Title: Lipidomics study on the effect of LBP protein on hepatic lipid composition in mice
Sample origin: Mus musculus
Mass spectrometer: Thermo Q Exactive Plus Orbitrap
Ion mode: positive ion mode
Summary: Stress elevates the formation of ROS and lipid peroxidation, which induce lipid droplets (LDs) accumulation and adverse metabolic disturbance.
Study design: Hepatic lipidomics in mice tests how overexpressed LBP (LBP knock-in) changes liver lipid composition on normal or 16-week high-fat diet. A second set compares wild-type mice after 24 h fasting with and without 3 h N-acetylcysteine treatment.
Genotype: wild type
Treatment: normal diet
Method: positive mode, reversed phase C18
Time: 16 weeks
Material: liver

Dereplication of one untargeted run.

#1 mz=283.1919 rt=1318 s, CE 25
81.071:55[C6H9+] 89.060:67 95.086:66[C7H11+] 109.102:50[C8H13+] 123.118:36[C9H15+] 133.087:48 232.931:44 247.171:100[C16H23O2+ (loss of 2 H2O)] 265.180:75 265.216:72
Result: Composition C16H27O4+; not identified further. (p = 0.98)

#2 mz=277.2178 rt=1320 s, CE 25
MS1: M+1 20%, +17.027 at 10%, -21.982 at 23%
95.087:9[C7H11+] 109.102:9[C8H13+] 119.086:11[C9H11+] 121.102:9[C9H13+] 133.102:17[C10H13+] 135.117:9[C10H15+] 231.212:21[C17H27+ (loss of CH2O2)] 249.223:9[C17H29O+ (loss of CO)] 259.207:14[C18H27O+ (loss of H2O)] 277.217:100[C18H29O2+ (precursor)]
Result: Composition C18H29O2+; not identified further. (p = 1.00)

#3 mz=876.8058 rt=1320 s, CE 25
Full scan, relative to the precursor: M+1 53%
81.071:6[C6H9+] 83.086:5[C6H11+] 95.087:6[C7H11+] 265.253:5 421.314:4 576.503:6[C36H66NO4+] 577.521:100 578.523:4 603.431:5 603.537:61
Result: Level 3: TG 52:2 | C55H102O6 | [M+NH4]+. Only the total of carbons and double bonds is known.
